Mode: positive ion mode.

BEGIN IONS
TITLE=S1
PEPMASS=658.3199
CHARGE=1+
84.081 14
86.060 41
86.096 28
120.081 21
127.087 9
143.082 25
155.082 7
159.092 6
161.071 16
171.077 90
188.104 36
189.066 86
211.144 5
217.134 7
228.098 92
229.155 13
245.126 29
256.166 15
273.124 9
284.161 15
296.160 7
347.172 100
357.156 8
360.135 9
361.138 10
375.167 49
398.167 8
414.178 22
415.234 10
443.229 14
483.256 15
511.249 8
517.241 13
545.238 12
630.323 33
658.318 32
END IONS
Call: Likely formula C31H43N7O9 ([M+H]+, ion C31H44N7O9+). Likely class: Carboxylic acids and derivatives. Eluted at 5.1 min.
Peak formulas, by exact mass: 658.318 precursor; 630.323 C30H44N7O8+ (CO lost); 517.241 C24H33N6O7+ (C7H11NO2 lost); 483.256 C21H35N6O7+ (C10H9NO2 lost); 414.178 C20H24N5O5+; 398.167 C16H24N5O7+; 375.167 C18H23N4O5+; 360.135 C21H18N3O3+; 347.172 C17H23N4O4+; 296.160 C14H22N3O4+; 273.124 C15H17N2O3+; 256.166 C12H22N3O3+; 229.155 C11H21N2O3+; 228.098 C9H14N3O4+; 217.134 C13H17N2O+; 211.144 C11H19N2O2+; 189.066 C10H9N2O2+; 188.104 C7H14N3O3+; 171.077 C7H11N2O3+; 161.071 C9H9N2O+; 159.092 C10H11N2+; 155.082 C7H11N2O2+; 143.082 C6H11N2O2+; 127.087 C6H11N2O+; 120.081 C8H10N+; 86.096 C5H12N+; 86.060 C4H8NO+; 84.081 C5H10N+

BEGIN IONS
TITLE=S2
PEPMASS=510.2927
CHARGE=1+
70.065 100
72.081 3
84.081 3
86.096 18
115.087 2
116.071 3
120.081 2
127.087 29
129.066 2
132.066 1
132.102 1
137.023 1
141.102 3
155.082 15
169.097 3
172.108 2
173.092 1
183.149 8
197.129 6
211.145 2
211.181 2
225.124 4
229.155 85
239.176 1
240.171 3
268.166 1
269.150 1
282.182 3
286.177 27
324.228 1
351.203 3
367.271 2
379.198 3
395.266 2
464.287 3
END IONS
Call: Likely formula C24H39N5O7 ([M+H]+, ion C24H40N5O7+). Likely class: Polypeptides. Eluted at 5.2 min.
Peak formulas, by exact mass: 286.177 C13H24N3O4+; 229.155 C11H21N2O3+; 197.129 C10H17N2O2+; 183.149 C10H19N2O+; 155.082 C7H11N2O2+; 127.087 C6H11N2O+; 86.096 C5H12N+; 70.065 C4H8N+

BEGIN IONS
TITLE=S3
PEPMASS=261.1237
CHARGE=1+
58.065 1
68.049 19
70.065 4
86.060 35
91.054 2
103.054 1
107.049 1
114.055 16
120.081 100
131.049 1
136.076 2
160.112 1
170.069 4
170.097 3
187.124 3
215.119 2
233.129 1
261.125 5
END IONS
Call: Level 3: C14H16N2O3 | [M+H]+ | cyclo(Phe-4-Hyp) or isomer | O=C1NC(Cc2ccccc2)C(=O)N2CC(O)CC12 Alternative with the same formula: cyclo(-L-Phe-D-6-Hyp) (O=C1C(Cc2ccccc2)NC(=O)C2(O)CCCN12). (Organic acids and derivatives / Carboxylic acids and derivatives). Eluted at 5.1 min.
Peak formulas, by exact mass: 261.125 precursor; 215.119 C13H15N2O+ (CH2O2 lost); 187.124 C12H15N2+ (C2H2O3 lost); 160.112 C11H14N+ (C3H3NO3 lost); 131.049 C9H7O+ (C5H10N2O2 lost); 120.081 C8H10N+ (C6H7NO3 lost); 114.055 C5H8NO2+ (C9H9NO lost); 103.054 C8H7+ (C6H10N2O3 lost); 91.054 C7H7+ (C7H10N2O3 lost); 86.060 C4H8NO+ (C10H9NO2 lost); 70.065 C4H8N+ (C10H9NO3 lost); 68.049 C4H6N+ (C10H11NO3 lost); 58.065 C3H8N+

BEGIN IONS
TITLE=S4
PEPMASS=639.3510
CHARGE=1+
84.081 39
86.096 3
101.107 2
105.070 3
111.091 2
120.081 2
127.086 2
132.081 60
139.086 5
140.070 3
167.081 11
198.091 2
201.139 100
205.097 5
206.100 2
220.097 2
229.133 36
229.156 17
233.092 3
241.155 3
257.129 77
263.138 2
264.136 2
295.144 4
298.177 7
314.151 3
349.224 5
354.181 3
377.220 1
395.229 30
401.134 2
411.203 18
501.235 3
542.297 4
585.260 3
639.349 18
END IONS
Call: Likely formula C33H46N6O7 ([M+H]+, ion C33H47N6O7+). Eluted at 5.2 min.
Peak formulas, by exact mass: 639.349 precursor; 411.203 C22H27N4O4+; 395.229 C19H31N4O5+; 298.177 C14H24N3O4+; 295.144 C18H19N2O2+; 257.129 C15H17N2O2+; 229.156 C11H21N2O3+; 229.133 C14H17N2O+; 205.097 C11H13N2O2+; 201.139 C13H17N2+; 167.081 C8H11N2O2+; 139.086 C7H11N2O+; 132.081 C9H10N+; 84.081 C5H10N+

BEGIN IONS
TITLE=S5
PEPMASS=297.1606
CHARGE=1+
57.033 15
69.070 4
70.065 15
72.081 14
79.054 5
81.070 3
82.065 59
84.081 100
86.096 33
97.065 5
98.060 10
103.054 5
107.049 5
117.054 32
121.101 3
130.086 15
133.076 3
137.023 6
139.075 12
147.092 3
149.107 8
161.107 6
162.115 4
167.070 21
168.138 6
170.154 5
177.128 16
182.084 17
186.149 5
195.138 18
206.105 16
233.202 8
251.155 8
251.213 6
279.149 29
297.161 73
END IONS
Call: Likely formula C18H20N2O2 ([M+H]+, ion C18H21N2O2+). Eluted at 5.3 min.
Peak formulas, by exact mass: 297.161 precursor; 279.149 C18H19N2O+ (H2O lost); 251.155 C17H19N2+ (CH2O2 lost); 206.105 C11H14N2O2+•; 182.084 C12H10N2+•; 177.128 C12H17O+ (C6H4N2O lost); 161.107 C10H13N2+ (C8H8O2 lost); 149.107 C9H13N2+ (C9H8O2 lost); 139.075 C8H11O2+ (C10H10N2 lost); 130.086 C6H12NO2+ (C12H9N lost); 107.049 C7H7O+ (C11H14N2O lost); 103.054 C8H7+ (C10H14N2O2 lost); 98.060 C5H8NO+ (C13H13NO lost); 97.065 C6H9O+; 86.096 C5H12N+; 84.081 C5H10N+; 82.065 C5H8N+; 79.054 C6H7+; 72.081 C4H10N+; 70.065 C4H8N+; 69.070 C5H9+; 57.033 C3H5O+

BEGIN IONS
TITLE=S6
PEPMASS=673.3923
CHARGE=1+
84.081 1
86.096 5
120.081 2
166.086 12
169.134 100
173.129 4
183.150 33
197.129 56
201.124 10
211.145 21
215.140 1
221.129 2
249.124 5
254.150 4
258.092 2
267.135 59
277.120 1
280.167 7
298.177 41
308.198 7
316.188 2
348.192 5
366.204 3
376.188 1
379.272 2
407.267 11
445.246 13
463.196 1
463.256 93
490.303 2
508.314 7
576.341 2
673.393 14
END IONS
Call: Likely formula C34H52N6O8 ([M+H]+, ion C34H53N6O8+). Likely class: Polypeptides. Eluted at 5.1 min.
Peak formulas, by exact mass: 673.393 precursor; 508.314 C25H42N5O6+ (C9H11NO2 lost); 463.256 C23H35N4O6+; 348.192 C18H26N3O4+; 249.124 C13H17N2O3+; 211.145 C11H19N2O2+; 201.124 C9H17N2O3+; 197.129 C10H17N2O2+; 183.150 C10H19N2O+; 169.134 C9H17N2O+; 166.086 C9H12NO2+; 86.096 C5H12N+

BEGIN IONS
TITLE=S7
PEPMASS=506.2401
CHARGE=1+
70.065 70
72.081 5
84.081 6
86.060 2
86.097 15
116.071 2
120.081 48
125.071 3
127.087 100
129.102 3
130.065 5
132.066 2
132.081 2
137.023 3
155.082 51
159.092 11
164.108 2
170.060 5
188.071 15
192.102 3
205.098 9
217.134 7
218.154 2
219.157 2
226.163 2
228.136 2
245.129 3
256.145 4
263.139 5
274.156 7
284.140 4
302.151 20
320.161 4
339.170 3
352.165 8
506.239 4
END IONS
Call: Likely formula C27H31N5O5 ([M+H]+, ion C27H32N5O5+). Likely class: Polypeptides. Eluted at 5.2 min.
Ranked candidates for C27H31N5O5 [M+H]+: 19% NCC(=O)N1CCCC1C(=O)NC(Cc1c[nH]c2ccccc12)C(=O)NC(Cc1ccccc1)C(=O)O (in silico); 81% something else
Peak formulas, by exact mass: 506.239 precursor; 352.165 C20H22N3O3+ (C7H10N2O2 lost); 320.161 C16H22N3O4+ (C11H10N2O lost); 302.151 C16H20N3O3+; 284.140 C16H18N3O2+; 274.156 C15H20N3O2+; 263.139 C14H19N2O3+; 217.134 C13H17N2O+; 205.098 C11H13N2O2+; 188.071 C11H10NO2+; 170.060 C11H8NO+; 159.092 C10H11N2+; 155.082 C7H11N2O2+; 130.065 C9H8N+; 127.087 C6H11N2O+; 120.081 C8H10N+; 86.097 C5H12N+; 84.081 C5H10N+; 72.081 C4H10N+; 70.065 C4H8N+

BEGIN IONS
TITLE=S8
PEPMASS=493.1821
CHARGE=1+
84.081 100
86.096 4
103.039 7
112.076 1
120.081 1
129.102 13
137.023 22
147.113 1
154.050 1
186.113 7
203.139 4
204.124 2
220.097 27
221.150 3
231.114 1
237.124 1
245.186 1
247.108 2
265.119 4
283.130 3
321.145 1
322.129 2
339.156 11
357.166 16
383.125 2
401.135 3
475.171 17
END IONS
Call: Likely formula C23H28N2O10 ([M+H]+, ion C23H29N2O10+). Likely class: Benzene and substituted derivatives. Eluted at 5.2 min.
Ranked candidates for C23H28N2O10 [M+H]+: 13% O=C(NCCCCC(NC(=O)c1cccc(O)c1O)C(=O)OCC(O)CO)c1cccc(O)c1O (in silico); 3% O=C(NCCCCC(NC(=O)c1cccc(O)c1O)C(=O)OC(CO)CO)c1cccc(O)c1O (in silico); 84% something else
Peak formulas, by exact mass: 475.171 C23H27N2O9+ (H2O lost); 357.166 C16H25N2O7+ (C7H4O3 lost); 339.156 C16H23N2O6+ (C7H6O4 lost); 265.119 C13H17N2O4+; 220.097 C12H14NO3+; 186.113 C9H16NO3+; 137.023 C7H5O3+; 129.102 C6H13N2O+; 103.039 C4H7O3+; 86.096 C5H12N+; 84.081 C5H10N+

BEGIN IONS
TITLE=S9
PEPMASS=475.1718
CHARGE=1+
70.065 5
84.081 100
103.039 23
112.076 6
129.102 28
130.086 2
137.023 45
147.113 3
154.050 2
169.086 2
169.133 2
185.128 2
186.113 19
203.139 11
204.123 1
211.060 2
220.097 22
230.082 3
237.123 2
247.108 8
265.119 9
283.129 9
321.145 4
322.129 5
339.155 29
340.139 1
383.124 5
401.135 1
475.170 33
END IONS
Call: The ion is C23H27N2O9+. Another ion of the same compound would help confirm this. Eluted at 5.1 min.
Peak formulas, by exact mass: 475.170 precursor; 383.124 C20H19N2O6+ (C3H8O3 lost); 339.155 C16H23N2O6+ (C7H4O3 lost); 322.129 C16H20NO6+ (C7H7NO3 lost); 283.129 C13H19N2O5+ (C10H8O4 lost); 265.119 C13H17N2O4+; 247.108 C13H15N2O3+; 220.097 C12H14NO3+; 203.139 C9H19N2O3+; 186.113 C9H16NO3+; 137.023 C7H5O3+; 129.102 C6H13N2O+; 112.076 C6H10NO+; 103.039 C4H7O3+; 84.081 C5H10N+; 70.065 C4H8N+

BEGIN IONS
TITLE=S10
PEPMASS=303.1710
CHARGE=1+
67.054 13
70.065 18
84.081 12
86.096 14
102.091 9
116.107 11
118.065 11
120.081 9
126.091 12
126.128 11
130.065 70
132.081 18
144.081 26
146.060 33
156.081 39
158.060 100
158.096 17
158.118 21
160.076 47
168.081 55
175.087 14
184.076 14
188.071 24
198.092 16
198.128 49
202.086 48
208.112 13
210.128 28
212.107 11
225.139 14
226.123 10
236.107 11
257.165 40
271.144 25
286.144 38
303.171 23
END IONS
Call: Likely formula C17H22N2O3 ([M+H]+, ion C17H23N2O3+). Eluted at 5.2 min.
Peak formulas, by exact mass: 303.171 precursor; 286.144 C17H20NO3+ (NH3 lost); 271.144 C16H19N2O2+ (CH4O lost); 257.165 C16H21N2O+ (CH2O2 lost); 236.107 C16H14NO+ (CH9NO2 lost); 226.123 C15H16NO+ (C2H7NO2 lost); 225.139 C15H17N2+ (C2H6O3 lost); 212.107 C14H14NO+ (C3H9NO2 lost); 210.128 C15H16N+ (C2H7NO3 lost); 208.112 C15H14N+ (C2H9NO3 lost); 202.086 C12H12NO2+ (C5H11NO lost); 198.128 C14H16N+ (C3H7NO3 lost); 198.092 C13H12NO+ (C4H11NO2 lost); 188.071 C11H10NO2+ (C6H13NO lost); 184.076 C12H10NO+ (C5H13NO2 lost); 175.087 C10H11N2O+ (C7H12O2 lost); 168.081 C12H10N+ (C5H13NO3 lost); 160.076 C10H10NO+ (C7H13NO2 lost); 158.118 C8H16NO2+ (C9H7NO lost); 158.096 C11H12N+ (C6H11NO3 lost); 158.060 C10H8NO+ (C7H15NO2 lost); 156.081 C11H10N+ (C6H13NO3 lost); 146.060 C9H8NO+ (C8H15NO2 lost); 144.081 C10H10N+ (C7H13NO3 lost); 132.081 C9H10N+ (C8H13NO3 lost); 130.065 C9H8N+ (C8H15NO3 lost); 126.128 C8H16N+ (C9H7NO3 lost); 126.091 C7H12NO+ (C10H11NO2 lost); 120.081 C8H10N+ (C9H13NO3 lost); 118.065 C8H8N+ (C9H15NO3 lost); 116.107 C6H14NO+ (C11H9NO2 lost); 102.091 C5H12NO+; 86.096 C5H12N+; 84.081 C5H10N+; 70.065 C4H8N+; 67.054 C5H7+

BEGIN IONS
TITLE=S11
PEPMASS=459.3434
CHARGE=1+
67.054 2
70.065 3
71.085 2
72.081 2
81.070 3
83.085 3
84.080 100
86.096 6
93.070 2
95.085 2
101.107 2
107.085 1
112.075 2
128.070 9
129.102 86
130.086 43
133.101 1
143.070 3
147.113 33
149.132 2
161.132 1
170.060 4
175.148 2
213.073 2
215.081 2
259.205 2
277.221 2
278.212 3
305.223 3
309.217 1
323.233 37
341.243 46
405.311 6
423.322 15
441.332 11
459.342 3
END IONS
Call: Likely formula C24H46N2O6 ([M+H]+, ion C24H47N2O6+). Eluted at 5.3 min.
Peak formulas, by exact mass: 459.342 precursor; 441.332 C24H45N2O5+ (H2O lost); 423.322 C24H43N2O4+ (2 H2O lost); 405.311 C24H41N2O3+ (3 H2O lost); 341.243 C18H33N2O4+ (C6H14O2 lost); 147.113 C6H15N2O2+; 130.086 C6H12NO2+; 129.102 C6H13N2O+; 128.070 C6H10NO2+; 86.096 C5H12N+; 84.080 C5H10N+

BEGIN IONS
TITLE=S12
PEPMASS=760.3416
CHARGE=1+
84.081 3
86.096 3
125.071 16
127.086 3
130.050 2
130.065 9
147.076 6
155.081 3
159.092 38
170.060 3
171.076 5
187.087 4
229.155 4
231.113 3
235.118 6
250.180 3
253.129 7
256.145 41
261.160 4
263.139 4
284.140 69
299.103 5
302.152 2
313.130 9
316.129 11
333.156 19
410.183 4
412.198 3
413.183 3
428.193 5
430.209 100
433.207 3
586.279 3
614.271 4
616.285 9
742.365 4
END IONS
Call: Likely formula C37H45N9O9 ([M+H]+, ion C37H46N9O9+). Likely class: Polypeptides. Eluted at 5.1 min.
Peak formulas, by exact mass: 614.271 C32H36N7O6+ (C5H10N2O3 lost); 316.129 C16H18N3O4+; 313.130 C16H17N4O3+; 284.140 C16H18N3O2+; 256.145 C15H18N3O+; 187.087 C11H11N2O+; 171.076 C7H11N2O3+; 159.092 C10H11N2+; 147.076 C5H11N2O3+; 130.065 C9H8N+; 125.071 C6H9N2O+

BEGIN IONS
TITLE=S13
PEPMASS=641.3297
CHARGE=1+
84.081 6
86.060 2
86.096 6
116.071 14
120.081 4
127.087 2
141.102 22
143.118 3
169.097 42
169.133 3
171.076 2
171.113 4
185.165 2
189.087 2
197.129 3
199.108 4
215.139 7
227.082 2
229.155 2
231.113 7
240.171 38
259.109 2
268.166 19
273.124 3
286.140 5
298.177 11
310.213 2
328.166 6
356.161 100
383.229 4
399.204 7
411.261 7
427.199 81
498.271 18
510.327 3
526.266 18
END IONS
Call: Likely formula C32H44N6O8 ([M+H]+, ion C32H45N6O8+). Eluted at 5.3 min.
Peak formulas, by exact mass: 526.266 C27H36N5O6+ (C5H9NO2 lost); 498.271 C26H36N5O5+ (C6H9NO3 lost); 427.199 C22H27N4O5+; 411.261 C20H35N4O5+; 399.204 C21H27N4O4+; 383.229 C18H31N4O5+; 356.161 C19H22N3O4+; 328.166 C18H22N3O3+; 298.177 C14H24N3O4+; 286.140 C12H20N3O5+; 268.166 C13H22N3O3+; 240.171 C12H22N3O2+; 231.113 C13H15N2O2+; 215.139 C10H19N2O3+; 169.097 C8H13N2O2+; 141.102 C7H13N2O+; 120.081 C8H10N+; 116.071 C5H10NO2+; 86.096 C5H12N+; 84.081 C5H10N+

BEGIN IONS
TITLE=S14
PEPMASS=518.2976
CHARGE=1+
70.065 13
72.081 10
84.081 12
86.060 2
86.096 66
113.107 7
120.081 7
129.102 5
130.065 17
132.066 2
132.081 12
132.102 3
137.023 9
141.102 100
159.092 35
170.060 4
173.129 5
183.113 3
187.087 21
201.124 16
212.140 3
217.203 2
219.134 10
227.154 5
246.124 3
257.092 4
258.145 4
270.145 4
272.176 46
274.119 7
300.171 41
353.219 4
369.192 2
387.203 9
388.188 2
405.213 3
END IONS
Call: Likely formula C26H39N5O6 ([M+H]+, ion C26H40N5O6+). Likely class: Polypeptides. Eluted at 5.3 min.
Peak formulas, by exact mass: 387.203 C20H27N4O4+ (C6H13NO2 lost); 353.219 C17H29N4O4+ (C9H11NO2 lost); 300.171 C17H22N3O2+; 274.119 C14H16N3O3+; 272.176 C16H22N3O+; 270.145 C12H20N3O4+; 258.145 C11H20N3O4+; 257.092 C14H13N2O3+; 227.154 C15H19N2+; 219.134 C9H19N2O4+; 201.124 C9H17N2O3+; 187.087 C11H11N2O+; 173.129 C8H17N2O2+; 159.092 C10H11N2+; 141.102 C7H13N2O+; 137.023 C7H5O3+; 132.081 C9H10N+; 130.065 C9H8N+; 129.102 C6H13N2O+; 120.081 C8H10N+; 113.107 C6H13N2+; 86.096 C5H12N+; 84.081 C5H10N+; 72.081 C4H10N+; 70.065 C4H8N+

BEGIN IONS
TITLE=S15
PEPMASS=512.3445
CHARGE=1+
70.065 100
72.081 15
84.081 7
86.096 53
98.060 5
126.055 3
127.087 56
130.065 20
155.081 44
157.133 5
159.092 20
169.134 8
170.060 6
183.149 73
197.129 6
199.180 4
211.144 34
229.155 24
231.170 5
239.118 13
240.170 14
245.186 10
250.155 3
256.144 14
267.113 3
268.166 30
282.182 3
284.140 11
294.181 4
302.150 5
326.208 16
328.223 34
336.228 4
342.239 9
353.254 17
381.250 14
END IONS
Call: Likely formula C25H45N5O6 ([M+H]+, ion C25H46N5O6+). Likely class: Polypeptides. Eluted at 5.1 min.
Peak formulas, by exact mass: 381.250 C19H33N4O4+ (C6H13NO2 lost); 353.254 C18H33N4O3+ (C7H13NO3 lost); 342.239 C17H32N3O4+ (C8H14N2O2 lost); 336.228 C18H30N3O3+ (C7H16N2O3 lost); 328.223 C16H30N3O4+ (C9H16N2O2 lost); 326.208 C16H28N3O4+ (C9H18N2O2 lost); 268.166 C13H22N3O3+; 256.144 C15H18N3O+; 245.186 C12H25N2O3+; 240.170 C12H22N3O2+; 239.118 C15H15N2O+; 231.170 C11H23N2O3+; 229.155 C11H21N2O3+; 211.144 C11H19N2O2+; 197.129 C10H17N2O2+; 183.149 C10H19N2O+; 170.060 C11H8NO+; 169.134 C9H17N2O+; 159.092 C10H11N2+; 157.133 C8H17N2O+; 155.081 C7H11N2O2+; 130.065 C9H8N+; 127.087 C6H11N2O+; 98.060 C5H8NO+; 86.096 C5H12N+; 84.081 C5H10N+; 72.081 C4H10N+; 70.065 C4H8N+

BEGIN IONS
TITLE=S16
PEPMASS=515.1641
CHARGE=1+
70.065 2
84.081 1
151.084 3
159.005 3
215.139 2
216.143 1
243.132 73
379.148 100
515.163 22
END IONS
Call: Likely formula C23H28N2O10 ([M+Na]+, ion C23H28N2NaO10+). Eluted at 5.1 min.
Ranked candidates for C23H28N2O10 [M+Na]+: 17% O=C(NCCCCC(NC(=O)c1cccc(O)c1O)C(=O)OCC(O)CO)c1cccc(O)c1O (in silico); 83% something else
Peak formulas, by exact mass: 515.163 precursor; 379.148 C16H24N2NaO7+ (C7H4O3 lost); 243.132 C9H20N2NaO4+

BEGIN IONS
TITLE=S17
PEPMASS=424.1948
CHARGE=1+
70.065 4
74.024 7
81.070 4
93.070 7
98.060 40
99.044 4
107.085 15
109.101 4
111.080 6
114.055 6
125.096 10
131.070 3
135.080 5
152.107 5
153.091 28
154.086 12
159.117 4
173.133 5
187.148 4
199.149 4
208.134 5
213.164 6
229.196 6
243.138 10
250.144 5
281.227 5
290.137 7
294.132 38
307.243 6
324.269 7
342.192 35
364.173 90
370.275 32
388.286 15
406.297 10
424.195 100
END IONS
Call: The ion is C19H31NNaO8+. Another ion of the same compound would help confirm this. Eluted at 5.3 min.
Peak formulas, by exact mass: 424.195 precursor; 364.173 C17H27NNaO6+ (C2H4O2 lost); 342.192 C17H28NO6+ (C2H3NaO2 lost); 294.132 C13H21NNaO5+ (C6H10O3 lost); 290.137 C14H21NNaO4+ (C5H10O4 lost); 250.144 C14H20NO3+ (C5H11NaO5 lost); 243.138 C16H19O2+ (C3H12NNaO6 lost); 229.196 C17H25+ (C2H6NNaO8 lost); 213.164 C16H21+; 208.134 C12H18NO2+; 187.148 C14H19+; 173.133 C13H17+; 159.117 C12H15+; 154.086 C8H12NO2+; 153.091 C9H13O2+; 152.107 C9H14NO+; 135.080 C9H11O+; 125.096 C8H13O+; 114.055 C5H8NO2+; 111.080 C7H11O+; 109.101 C8H13+; 107.085 C8H11+; 99.044 C5H7O2+; 98.060 C5H8NO+; 93.070 C7H9+; 81.070 C6H9+; 74.024 C2H4NO2+; 70.065 C4H8N+

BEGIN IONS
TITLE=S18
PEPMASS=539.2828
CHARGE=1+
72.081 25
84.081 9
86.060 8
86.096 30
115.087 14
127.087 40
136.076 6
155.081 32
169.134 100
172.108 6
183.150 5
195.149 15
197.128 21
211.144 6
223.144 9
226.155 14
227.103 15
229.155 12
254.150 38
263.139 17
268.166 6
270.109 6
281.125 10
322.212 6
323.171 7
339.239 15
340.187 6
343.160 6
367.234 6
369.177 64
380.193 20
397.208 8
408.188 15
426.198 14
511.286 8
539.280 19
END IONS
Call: Likely formula C24H38N6O8 ([M+H]+, ion C24H39N6O8+). Eluted at 5.2 min.
Peak formulas, by exact mass: 539.280 precursor; 511.286 C23H39N6O7+ (CO lost); 426.198 C18H28N5O7+ (C6H11NO lost); 408.188 C18H26N5O6+ (C6H13NO2 lost); 397.208 C18H29N4O6+ (C6H10N2O2 lost); 380.193 C17H26N5O5+ (C7H13NO3 lost); 369.177 C16H25N4O6+ (C8H14N2O2 lost); 343.160 C14H23N4O6+ (C10H16N2O2 lost); 340.187 C16H26N3O5+ (C8H13N3O3 lost); 281.125 C12H17N4O4+; 270.109 C11H16N3O5+; 268.166 C13H22N3O3+; 263.139 C14H19N2O3+; 254.150 C12H20N3O3+; 229.155 C11H21N2O3+; 227.103 C10H15N2O4+; 226.155 C11H20N3O2+; 223.144 C12H19N2O2+; 211.144 C11H19N2O2+; 197.128 C10H17N2O2+; 195.149 C11H19N2O+; 183.150 C10H19N2O+; 172.108 C7H14N3O2+; 169.134 C9H17N2O+; 155.081 C7H11N2O2+; 136.076 C8H10NO+; 127.087 C6H11N2O+; 115.087 C5H11N2O+; 86.096 C5H12N+; 86.060 C4H8NO+; 84.081 C5H10N+; 72.081 C4H10N+

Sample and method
Organism or sample type: Burkholderia
MS platform: Orbitrap ID-X
Preparation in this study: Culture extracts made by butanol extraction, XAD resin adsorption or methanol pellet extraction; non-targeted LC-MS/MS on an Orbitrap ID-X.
Run details: method: Orbitrap ID-X LC-MS/MS; medium: 2S4G; extract: butanol
Study: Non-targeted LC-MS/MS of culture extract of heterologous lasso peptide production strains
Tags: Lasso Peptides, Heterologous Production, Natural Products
